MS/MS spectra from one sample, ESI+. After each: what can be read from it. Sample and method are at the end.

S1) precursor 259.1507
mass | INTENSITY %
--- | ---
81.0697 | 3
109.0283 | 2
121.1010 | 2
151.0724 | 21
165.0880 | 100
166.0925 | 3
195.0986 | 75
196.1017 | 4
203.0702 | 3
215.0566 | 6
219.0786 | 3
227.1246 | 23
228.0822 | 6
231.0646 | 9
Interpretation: C9H19N6O3+; most likely C9H18N6O3 as [M+H]+. No structure assigned. Class: Triazines. Estimated probability 0.96. Observed at 1.6 min.
Annotated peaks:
- 165.0880: C6H9N6+
- 195.0986: C7H11N6O+
- 227.1246: C8H15N6O2+
Possible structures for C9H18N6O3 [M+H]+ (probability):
- 0.45 COCNc1nc(NCOC)nc(NCOC)n1
- 0.24 COCNc1nc(N)nc(N(COC)COC)n1
- 0.31 not listed

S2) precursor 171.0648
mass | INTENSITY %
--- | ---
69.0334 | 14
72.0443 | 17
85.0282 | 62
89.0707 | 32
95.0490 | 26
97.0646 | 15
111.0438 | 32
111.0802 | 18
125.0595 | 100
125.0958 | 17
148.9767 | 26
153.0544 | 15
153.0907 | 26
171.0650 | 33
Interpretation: C8H11O4+; most likely C8H10O4 as [M+H]+. No structure assigned. Estimated probability 0.97. Observed at 2.4 min.
Annotated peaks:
- 69.0334: C4H5O+
- 85.0282: C4H5O2+
- 95.0490: C6H7O+
- 97.0646: C6H9O+
- 111.0438: C6H7O2+
- 125.0595: C7H9O2+
- 153.0544: C8H9O3+
- 171.0650: precursor
Possible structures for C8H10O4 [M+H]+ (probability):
- 0.15 Penicillic acid, C=C(C)C(=O)C(=CC(=O)O)OC
- 0.06 5-hydroxy-4-methoxy-5-prop-1-en-2-ylfuran-2-one, C=C(C)C1(O)OC(=O)C=C1OC
- 0.79 not listed

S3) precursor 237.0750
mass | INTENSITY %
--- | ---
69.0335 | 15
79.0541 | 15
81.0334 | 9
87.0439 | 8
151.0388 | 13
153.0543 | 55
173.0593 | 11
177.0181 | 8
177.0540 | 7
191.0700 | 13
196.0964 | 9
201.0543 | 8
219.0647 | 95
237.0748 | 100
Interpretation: The ion is C12H13O5+. Estimated probability 1.00. Observed at 2.0 min.
Annotated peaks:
- 69.0335: C4H5O+
- 79.0541: C6H7+
- 81.0334: C5H5O+
- 87.0439: C4H7O2+
- 151.0388: C8H7O3+
- 153.0543: C8H9O3+
- 173.0593: C11H9O2+
- 177.0181: C9H5O4+
- 177.0540: C10H9O3+
- 191.0700: C11H11O3+
- 201.0543: C12H9O3+
- 219.0647: C12H11O4+
- 237.0748: precursor

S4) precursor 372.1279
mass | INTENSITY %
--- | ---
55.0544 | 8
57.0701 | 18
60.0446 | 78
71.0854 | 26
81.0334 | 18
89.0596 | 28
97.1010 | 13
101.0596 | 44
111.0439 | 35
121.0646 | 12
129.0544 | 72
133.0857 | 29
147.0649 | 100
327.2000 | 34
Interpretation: Level 4: C16H22NO9+. Observed at 2.4 min.
Annotated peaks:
- 55.0544: C4H7+
- 57.0701: C4H9+
- 71.0854: C5H11+
- 81.0334: C5H5O+
- 89.0596: C4H9O2+
- 97.1010: C7H13+
- 101.0596: C5H9O2+
- 111.0439: C6H7O2+
- 121.0646: C8H9O+
- 129.0544: C6H9O3+
- 133.0857: C6H13O3+
- 147.0649: C6H11O4+

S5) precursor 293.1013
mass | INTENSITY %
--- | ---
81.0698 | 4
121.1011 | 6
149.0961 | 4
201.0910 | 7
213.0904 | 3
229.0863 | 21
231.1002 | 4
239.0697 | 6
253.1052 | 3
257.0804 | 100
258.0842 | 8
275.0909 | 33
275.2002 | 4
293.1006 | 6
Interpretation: Tentative: Altenuene (C15H16O6, [M+H]+), COc1cc(O)c2c(c1)C1=CC(O)C(O)CC1(C)OC2=O, or a close isomer. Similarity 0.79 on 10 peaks. Observed at 1.7 min.
Annotated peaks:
- 201.0910: C13H13O2+
- 213.0904: C14H13O2+
- 229.0863: C14H13O3+
- 231.1002: C14H15O3+
- 239.0697: C15H11O3+
- 257.0804: C15H13O4+
- 275.0909: C15H15O5+
- 293.1006: precursor

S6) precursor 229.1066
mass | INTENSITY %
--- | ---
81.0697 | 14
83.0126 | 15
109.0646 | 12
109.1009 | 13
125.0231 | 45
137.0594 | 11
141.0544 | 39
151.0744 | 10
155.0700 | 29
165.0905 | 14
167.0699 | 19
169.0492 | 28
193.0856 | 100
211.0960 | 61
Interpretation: The ion is C11H17O5+. Class: Pyrans. Estimated probability 1.00. Observed at 1.6 min.
Annotated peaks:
- 81.0697: C6H9+
- 83.0126: C4H3O2+
- 109.0646: C7H9O+
- 109.1009: C8H13+
- 125.0231: C6H5O3+
- 137.0594: C8H9O2+
- 141.0544: C7H9O3+
- 151.0744: C9H11O2+
- 155.0700: C8H11O3+
- 165.0905: C10H13O2+
- 167.0699: C9H11O3+
- 169.0492: C8H9O4+
- 193.0856: C11H13O3+
- 211.0960: C11H15O4+

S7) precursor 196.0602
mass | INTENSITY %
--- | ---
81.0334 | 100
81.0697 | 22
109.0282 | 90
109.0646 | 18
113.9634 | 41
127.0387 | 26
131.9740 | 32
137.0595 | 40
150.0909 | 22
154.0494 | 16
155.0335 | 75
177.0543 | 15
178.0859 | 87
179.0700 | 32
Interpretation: The ion is C9H10NO4+. Estimated probability 0.97. Observed at 2.0 min.
Annotated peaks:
- 81.0334: C5H5O+
- 81.0697: C6H9+
- 109.0282: C6H5O2+
- 109.0646: C7H9O+
- 127.0387: C6H7O3+
- 137.0595: C8H9O2+
- 154.0494: C7H8NO3+
- 155.0335: C7H7O4+

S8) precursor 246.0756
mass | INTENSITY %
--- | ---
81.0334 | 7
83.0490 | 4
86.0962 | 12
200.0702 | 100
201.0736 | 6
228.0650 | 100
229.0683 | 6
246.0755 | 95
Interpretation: C13H12NO4+; most likely C13H11NO4 as [M+H]+. No structure assigned. Estimated probability 0.75. Observed at 2.2 min.
Annotated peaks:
- 81.0334: C5H5O+
- 200.0702: C12H10NO2+
- 228.0650: C13H10NO3+
- 246.0755: precursor

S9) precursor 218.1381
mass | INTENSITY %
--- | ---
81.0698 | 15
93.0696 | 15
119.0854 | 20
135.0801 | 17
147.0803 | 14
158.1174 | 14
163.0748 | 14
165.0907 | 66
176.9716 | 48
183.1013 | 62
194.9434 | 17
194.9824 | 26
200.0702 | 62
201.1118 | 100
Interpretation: The ion is C10H20NO4+. Estimated probability 0.99. Observed at 1.6 min.
Annotated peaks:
- 81.0698: C6H9+
- 93.0696: C7H9+
- 119.0854: C9H11+
- 135.0801: C9H11O+
- 147.0803: C10H11O+
- 158.1174: C8H16NO2+
- 165.0907: C10H13O2+
- 183.1013: C10H15O3+
- 201.1118: C10H17O4+

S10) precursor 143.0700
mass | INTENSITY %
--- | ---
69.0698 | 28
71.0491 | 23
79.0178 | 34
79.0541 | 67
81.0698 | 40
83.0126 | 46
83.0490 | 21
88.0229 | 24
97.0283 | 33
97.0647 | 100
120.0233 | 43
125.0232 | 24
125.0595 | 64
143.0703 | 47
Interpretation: The ion is C7H11O3+. Estimated probability 1.00. Observed at 1.9 min.
Annotated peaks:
- 69.0698: C5H9+
- 71.0491: C4H7O+
- 79.0178: C5H3O+
- 79.0541: C6H7+
- 81.0698: C6H9+
- 83.0126: C4H3O2+
- 83.0490: C5H7O+
- 97.0283: C5H5O2+
- 97.0647: C6H9O+
- 125.0595: C7H9O2+
- 143.0703: precursor

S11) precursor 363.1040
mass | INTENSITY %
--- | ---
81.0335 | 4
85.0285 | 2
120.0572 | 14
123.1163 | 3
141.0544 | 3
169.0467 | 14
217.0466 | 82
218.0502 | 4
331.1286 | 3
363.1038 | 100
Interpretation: C16H20NaO8+; most likely C16H20O8 as [M+Na]+. No structure assigned. Estimated probability 0.99. Observed at 2.4 min.
Annotated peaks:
- 81.0335: C5H5O+
- 120.0572: C8H8O+•
- 169.0467: C6H10NaO4+
- 217.0466: C10H10NaO4+
- 363.1038: precursor

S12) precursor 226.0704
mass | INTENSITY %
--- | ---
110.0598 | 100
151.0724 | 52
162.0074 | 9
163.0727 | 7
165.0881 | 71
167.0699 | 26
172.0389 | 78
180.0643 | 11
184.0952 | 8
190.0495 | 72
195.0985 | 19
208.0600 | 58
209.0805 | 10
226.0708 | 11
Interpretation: C10H12NO5+; most likely C10H11NO5 as [M+H]+. No structure assigned. Estimated probability 0.98. Observed at 1.6 min.
Annotated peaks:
- 110.0598: C6H8NO+
- 167.0699: C9H11O3+
- 172.0389: C10H6NO2+
- 180.0643: C9H10NO3+
- 190.0495: C10H8NO3+
- 208.0600: C10H10NO4+
- 226.0708: precursor
Possible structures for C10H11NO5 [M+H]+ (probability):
- 0.07 O=C(O)CC(O)C(=O)Nc1ccccc1O (in silico)
- 0.03 O=C(CC(O)C(=O)O)Nc1ccccc1O (in silico)
- 0.90 not listed

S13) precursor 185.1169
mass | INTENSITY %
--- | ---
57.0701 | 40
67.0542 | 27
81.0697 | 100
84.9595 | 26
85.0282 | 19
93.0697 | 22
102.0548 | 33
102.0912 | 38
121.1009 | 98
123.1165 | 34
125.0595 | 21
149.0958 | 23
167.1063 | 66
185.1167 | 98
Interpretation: C10H17O3+; most likely C10H16O3 as [M+H]+. No structure assigned. Estimated probability 0.92. Observed at 2.2 min.
Annotated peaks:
- 57.0701: C4H9+
- 67.0542: C5H7+
- 81.0697: C6H9+
- 85.0282: C4H5O2+
- 93.0697: C7H9+
- 121.1009: C9H13+
- 123.1165: C9H15+
- 125.0595: C7H9O2+
- 149.0958: C10H13O+
- 167.1063: C10H15O2+
- 185.1167: precursor

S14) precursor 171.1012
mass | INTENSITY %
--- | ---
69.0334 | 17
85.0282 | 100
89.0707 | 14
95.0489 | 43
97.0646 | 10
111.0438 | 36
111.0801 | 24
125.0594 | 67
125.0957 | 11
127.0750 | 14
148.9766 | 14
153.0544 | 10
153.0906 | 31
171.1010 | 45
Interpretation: The ion is C9H15O3+. Estimated probability 1.00. Observed at 2.4 min.
Annotated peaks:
- 69.0334: C4H5O+
- 85.0282: C4H5O2+
- 95.0489: C6H7O+
- 97.0646: C6H9O+
- 111.0438: C6H7O2+
- 111.0801: C7H11O+
- 125.0594: C7H9O2+
- 125.0957: C8H13O+
- 127.0750: C7H11O2+
- 153.0906: C9H13O2+
- 171.1010: precursor

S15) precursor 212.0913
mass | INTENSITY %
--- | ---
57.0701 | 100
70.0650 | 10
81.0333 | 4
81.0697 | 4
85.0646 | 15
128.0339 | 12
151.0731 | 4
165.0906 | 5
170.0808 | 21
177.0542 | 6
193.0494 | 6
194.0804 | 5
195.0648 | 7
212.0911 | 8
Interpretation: The ion is C10H14NO4+. Estimated probability 1.00. Observed at 2.2 min.
Annotated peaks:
- 57.0701: C4H9+
- 70.0650: C4H8N+
- 81.0333: C5H5O+
- 81.0697: C6H9+
- 85.0646: C5H9O+
- 128.0339: C5H6NO3+
- 170.0808: C8H12NO3+
- 177.0542: C10H9O3+
- 194.0804: C10H12NO3+
- 195.0648: C10H11O4+
- 212.0911: precursor

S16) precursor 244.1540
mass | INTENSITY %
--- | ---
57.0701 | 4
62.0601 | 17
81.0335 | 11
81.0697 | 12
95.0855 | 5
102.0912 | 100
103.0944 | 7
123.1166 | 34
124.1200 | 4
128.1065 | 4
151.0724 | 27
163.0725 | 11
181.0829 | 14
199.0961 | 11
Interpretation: The ion is C12H22NO4+. Estimated probability 0.93. Observed at 1.8 min.
Annotated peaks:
- 57.0701: C4H9+
- 62.0601: C2H8NO+
- 81.0335: C5H5O+
- 81.0697: C6H9+
- 95.0855: C7H11+
- 102.0912: C5H12NO+
- 123.1166: C9H15+
- 128.1065: C7H14NO+
- 199.0961: C10H15O4+

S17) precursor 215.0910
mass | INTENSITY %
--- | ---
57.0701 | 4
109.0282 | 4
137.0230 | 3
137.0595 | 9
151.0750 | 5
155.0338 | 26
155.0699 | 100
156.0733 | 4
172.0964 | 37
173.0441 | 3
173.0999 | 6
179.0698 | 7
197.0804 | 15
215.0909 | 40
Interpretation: C10H15O5+; most likely C10H14O5 as [M+H]+. No structure assigned. Estimated probability 0.94. Observed at 2.1 min.
Annotated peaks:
- 109.0282: C6H5O2+
- 137.0595: C8H9O2+
- 151.0750: C9H11O2+
- 155.0338: C7H7O4+
- 155.0699: C8H11O3+
- 179.0698: C10H11O3+
- 197.0804: C10H13O4+
- 215.0909: precursor

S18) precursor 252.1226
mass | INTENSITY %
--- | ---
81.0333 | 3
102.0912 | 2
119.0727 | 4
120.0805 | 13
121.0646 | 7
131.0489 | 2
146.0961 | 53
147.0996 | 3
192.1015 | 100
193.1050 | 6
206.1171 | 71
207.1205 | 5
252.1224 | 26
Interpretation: C13H18NO4+; most likely C13H17NO4 as [M+H]+. No structure assigned. Class: Carboxylic acids and derivatives. Estimated probability 0.97. Observed at 2.5 min.
Annotated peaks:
- 120.0805: C8H10N+
- 121.0646: C8H9O+
- 146.0961: C10H12N+
- 192.1015: C11H14NO2+
- 206.1171: C12H16NO2+
- 252.1224: precursor
Possible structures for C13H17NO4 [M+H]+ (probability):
- 0.10 COC(=O)C(C)NC(Cc1ccccc1)C(=O)O (in silico)
- 0.08 1-methyl hydrogen 3-phenyl-2(s),2'(s)-iminodipropionate, COC(=O)C(Cc1ccccc1)NC(C)C(=O)O
- 0.04 CC(CC(=O)O)NC(Cc1ccccc1)C(=O)O (in silico)
- 0.78 not listed

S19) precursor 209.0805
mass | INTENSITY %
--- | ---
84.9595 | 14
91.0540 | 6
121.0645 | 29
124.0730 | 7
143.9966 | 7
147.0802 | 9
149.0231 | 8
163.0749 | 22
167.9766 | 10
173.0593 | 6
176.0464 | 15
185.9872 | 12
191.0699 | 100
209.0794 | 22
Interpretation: C11H13O4+; most likely C11H12O4 as [M+H]+. No structure assigned. Estimated probability 0.98. Observed at 1.9 min.
Annotated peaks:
- 91.0540: C7H7+
- 121.0645: C8H9O+
- 147.0802: C10H11O+
- 149.0231: C8H5O3+
- 163.0749: C10H11O2+
- 173.0593: C11H9O2+
- 176.0464: C10H8O3+•
- 191.0699: C11H11O3+
- 209.0794: precursor

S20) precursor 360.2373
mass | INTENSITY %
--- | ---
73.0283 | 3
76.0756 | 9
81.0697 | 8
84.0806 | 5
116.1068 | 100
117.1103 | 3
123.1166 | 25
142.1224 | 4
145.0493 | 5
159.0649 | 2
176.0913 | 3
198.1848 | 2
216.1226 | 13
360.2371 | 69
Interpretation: C18H34NO6+; most likely C18H33NO6 as [M+H]+. No structure assigned. Estimated probability 0.95. Observed at 2.2 min.
Annotated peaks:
- 76.0756: C3H10NO+
- 81.0697: C6H9+
- 84.0806: C5H10N+
- 116.1068: C6H14NO+
- 123.1166: C9H15+
- 142.1224: C8H16NO+
- 145.0493: C6H9O4+
- 216.1226: C10H18NO4+
- 360.2371: precursor

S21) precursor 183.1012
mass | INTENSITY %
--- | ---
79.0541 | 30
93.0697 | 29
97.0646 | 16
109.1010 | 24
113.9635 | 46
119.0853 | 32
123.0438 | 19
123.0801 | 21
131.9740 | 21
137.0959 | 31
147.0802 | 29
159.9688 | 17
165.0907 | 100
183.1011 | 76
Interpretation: The ion is C10H15O3+. Estimated probability 1.00. Observed at 1.6 min.
Annotated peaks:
- 79.0541: C6H7+
- 93.0697: C7H9+
- 97.0646: C6H9O+
- 109.1010: C8H13+
- 119.0853: C9H11+
- 123.0438: C7H7O2+
- 123.0801: C8H11O+
- 137.0959: C9H13O+
- 147.0802: C10H11O+
- 165.0907: C10H13O2+
- 183.1011: precursor

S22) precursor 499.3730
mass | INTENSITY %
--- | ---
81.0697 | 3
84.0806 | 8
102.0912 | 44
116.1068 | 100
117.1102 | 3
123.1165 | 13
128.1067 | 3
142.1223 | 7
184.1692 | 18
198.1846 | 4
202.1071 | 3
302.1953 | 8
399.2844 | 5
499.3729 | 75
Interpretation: C27H51N2O6+; most likely C27H50N2O6 as [M+H]+. No structure assigned. Estimated probability 0.97. Observed at 2.4 min.
Annotated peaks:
- 84.0806: C5H10N+
- 102.0912: C5H12NO+
- 116.1068: C6H14NO+
- 123.1165: C9H15+
- 142.1223: C8H16NO+
- 184.1692: C11H22NO+
- 198.1846: C12H24NO+
- 302.1953: C15H28NO5+
- 399.2844: C21H39N2O5+
- 499.3729: precursor

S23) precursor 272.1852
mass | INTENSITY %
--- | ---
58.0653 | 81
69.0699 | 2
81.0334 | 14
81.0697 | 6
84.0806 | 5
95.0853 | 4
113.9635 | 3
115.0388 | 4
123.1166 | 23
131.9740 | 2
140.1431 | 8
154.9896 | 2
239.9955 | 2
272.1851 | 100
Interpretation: C14H26NO4+; most likely C14H25NO4 as [M+H]+. No structure assigned. Estimated probability 0.94. Observed at 2.2 min.
Annotated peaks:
- 58.0653: C3H8N+
- 81.0334: C5H5O+
- 81.0697: C6H9+
- 84.0806: C5H10N+
- 95.0853: C7H11+
- 115.0388: C5H7O3+
- 123.1166: C9H15+
- 140.1431: C9H18N+
- 272.1851: precursor
Possible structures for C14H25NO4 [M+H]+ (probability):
- 0.25 COC(=O)CCC(=O)OC1CC(C)(C)NC(C)(C)C1
- 0.23 CC1(C)CC(OC(=O)CCCC(=O)O)CC(C)(C)N1
- 0.04 CC(CC(=O)OC1CC(C)(C)NC(C)(C)C1)C(=O)O
- 0.48 not listed

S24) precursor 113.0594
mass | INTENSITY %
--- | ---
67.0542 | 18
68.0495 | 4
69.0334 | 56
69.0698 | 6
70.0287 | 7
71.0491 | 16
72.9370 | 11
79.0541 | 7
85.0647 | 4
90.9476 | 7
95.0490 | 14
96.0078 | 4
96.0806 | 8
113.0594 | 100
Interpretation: The ion is C6H9O2+. Estimated probability 1.00. Observed at 2.2 min.
Annotated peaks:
- 67.0542: C5H7+
- 69.0334: C4H5O+
- 69.0698: C5H9+
- 71.0491: C4H7O+
- 85.0647: C5H9O+
- 95.0490: C6H7O+
- 113.0594: precursor
Possible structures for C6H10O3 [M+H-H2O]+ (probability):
- 0.14 (Hydroxyethyl)methacrylate, C=C(C)C(=O)OCCO
- 0.86 not listed

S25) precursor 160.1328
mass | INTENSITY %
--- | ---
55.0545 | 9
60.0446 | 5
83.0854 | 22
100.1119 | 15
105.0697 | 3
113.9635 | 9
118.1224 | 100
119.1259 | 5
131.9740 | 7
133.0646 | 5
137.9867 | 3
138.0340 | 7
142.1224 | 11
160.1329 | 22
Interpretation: The ion is C8H18NO2+. Estimated probability 1.00. Observed at 2.1 min.
Annotated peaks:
- 55.0545: C4H7+
- 60.0446: C2H6NO+
- 83.0854: C6H11+
- 100.1119: C6H14N+
- 118.1224: C6H16NO+
- 142.1224: C8H16NO+
- 160.1329: precursor

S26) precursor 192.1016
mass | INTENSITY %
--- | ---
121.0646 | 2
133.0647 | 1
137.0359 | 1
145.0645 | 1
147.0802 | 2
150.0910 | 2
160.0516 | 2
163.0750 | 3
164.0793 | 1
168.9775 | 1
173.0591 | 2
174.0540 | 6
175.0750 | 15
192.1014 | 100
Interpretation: The ion is C11H14NO2+. Estimated probability 0.95. Observed at 2.2 min.
Annotated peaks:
- 121.0646: C8H9O+
- 133.0647: C9H9O+
- 145.0645: C10H9O+
- 147.0802: C10H11O+
- 150.0910: C9H12NO+
- 160.0516: C10H8O2+•
- 163.0750: C10H11O2+
- 175.0750: C11H11O2+
- 192.1014: precursor

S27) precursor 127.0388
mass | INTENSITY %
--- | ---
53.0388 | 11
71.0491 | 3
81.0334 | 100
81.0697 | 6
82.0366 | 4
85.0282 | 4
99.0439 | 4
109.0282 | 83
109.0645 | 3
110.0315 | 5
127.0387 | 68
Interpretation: The ion is C6H7O3+. Estimated probability 1.00. Observed at 1.9 min.
Annotated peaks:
- 53.0388: C4H5+
- 81.0334: C5H5O+
- 85.0282: C4H5O2+
- 99.0439: C5H7O2+
- 109.0282: C6H5O2+
- 127.0387: precursor

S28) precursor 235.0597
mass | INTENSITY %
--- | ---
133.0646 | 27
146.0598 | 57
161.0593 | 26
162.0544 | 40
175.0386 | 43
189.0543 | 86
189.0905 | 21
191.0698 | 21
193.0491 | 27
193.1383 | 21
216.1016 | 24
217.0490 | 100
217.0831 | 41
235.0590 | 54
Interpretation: The ion is C12H11O5+. Estimated probability 1.00. Observed at 2.4 min.
Annotated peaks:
- 133.0646: C9H9O+
- 161.0593: C10H9O2+
- 175.0386: C10H7O3+
- 189.0543: C11H9O3+
- 191.0698: C11H11O3+
- 193.0491: C10H9O4+
- 217.0490: C12H9O4+
- 235.0590: precursor

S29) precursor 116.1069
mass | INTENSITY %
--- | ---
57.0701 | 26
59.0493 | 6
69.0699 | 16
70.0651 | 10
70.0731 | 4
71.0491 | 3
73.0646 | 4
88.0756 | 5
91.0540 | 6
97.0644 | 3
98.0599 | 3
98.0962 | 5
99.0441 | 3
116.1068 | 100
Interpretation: The ion is C6H14NO+. Estimated probability 1.00. Observed at 1.7 min.
Annotated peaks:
- 57.0701: C4H9+
- 59.0493: C3H7O+
- 69.0699: C5H9+
- 70.0651: C4H8N+
- 71.0491: C4H7O+
- 73.0646: C4H9O+
- 88.0756: C4H10NO+
- 98.0962: C6H12N+
- 116.1068: precursor

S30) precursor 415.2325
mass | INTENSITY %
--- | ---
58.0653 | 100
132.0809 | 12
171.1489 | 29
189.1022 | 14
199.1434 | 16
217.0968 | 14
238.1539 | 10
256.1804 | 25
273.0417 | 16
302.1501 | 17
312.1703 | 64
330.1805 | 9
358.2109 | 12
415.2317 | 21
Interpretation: Formula C22H30N4O4, ion [M+H]+. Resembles Tentoxin (CC(C)CC1NC(=O)C(C)N(C)C(=O)CNC(=O)C(=Cc2ccccc2)N(C)C1=O) but not peak for peak; possibly an isomer. Observed at 1.6 min.
Annotated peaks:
- 58.0653: C3H8N+
- 132.0809: C9H10N+
- 171.1489: C9H19N2O+
- 189.1022: C11H13N2O+
- 199.1434: C10H19N2O2+
- 217.0968: C12H13N2O2+
- 238.1539: C12H20N3O2+
- 256.1804: C16H22N3+
- 302.1501: C16H20N3O3+
- 312.1703: C18H22N3O2+
- 330.1805: C18H24N3O3+
- 358.2109: C20H28N3O3+
- 415.2317: precursor

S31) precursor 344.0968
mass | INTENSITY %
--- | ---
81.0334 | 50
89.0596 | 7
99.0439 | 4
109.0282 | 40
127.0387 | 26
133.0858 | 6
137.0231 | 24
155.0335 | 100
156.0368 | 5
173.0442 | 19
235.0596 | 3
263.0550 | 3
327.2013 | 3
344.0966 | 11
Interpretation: The ion is C14H18NO9+. Estimated probability 0.98. Observed at 2.4 min.
Annotated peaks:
- 81.0334: C5H5O+
- 89.0596: C4H9O2+
- 109.0282: C6H5O2+
- 127.0387: C6H7O3+
- 133.0858: C6H13O3+
- 137.0231: C7H5O3+
- 155.0335: C7H7O4+
- 173.0442: C7H9O5+
- 344.0966: precursor

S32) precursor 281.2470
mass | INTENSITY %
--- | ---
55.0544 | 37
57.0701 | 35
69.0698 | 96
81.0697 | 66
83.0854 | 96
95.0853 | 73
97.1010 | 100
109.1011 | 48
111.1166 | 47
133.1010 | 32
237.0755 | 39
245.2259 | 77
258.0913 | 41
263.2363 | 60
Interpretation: The ion is C18H33O2+. Class: Fatty Acyls. Estimated probability 1.00. Observed at 2.0 min.
Annotated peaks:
- 55.0544: C4H7+
- 57.0701: C4H9+
- 69.0698: C5H9+
- 81.0697: C6H9+
- 83.0854: C6H11+
- 95.0853: C7H11+
- 97.1010: C7H13+
- 109.1011: C8H13+
- 111.1166: C8H15+
- 133.1010: C10H13+
- 245.2259: C18H29+
- 263.2363: C18H31O+

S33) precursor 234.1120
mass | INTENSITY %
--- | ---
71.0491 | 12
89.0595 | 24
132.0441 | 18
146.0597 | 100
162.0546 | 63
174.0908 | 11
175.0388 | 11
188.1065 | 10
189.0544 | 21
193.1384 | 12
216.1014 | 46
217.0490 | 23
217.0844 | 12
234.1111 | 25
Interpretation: C13H16NO3+; most likely C13H15NO3 as [M+H]+. No structure assigned. Estimated probability 0.88. Observed at 2.3 min.
Annotated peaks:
- 71.0491: C4H7O+
- 132.0441: C8H6NO+
- 146.0597: C9H8NO+
- 162.0546: C9H8NO2+
- 174.0908: C11H12NO+
- 175.0388: C10H7O3+
- 188.1065: C12H14NO+
- 189.0544: C11H9O3+
- 216.1014: C13H14NO2+
- 234.1111: precursor

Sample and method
Species: Alternaria
MS platform: Q Exactive
Sample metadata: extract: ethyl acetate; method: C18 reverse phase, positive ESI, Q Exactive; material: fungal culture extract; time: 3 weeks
Project: Chemical and Genetic Fungal Diversity
Tags: LCMS, ALTERNARIA
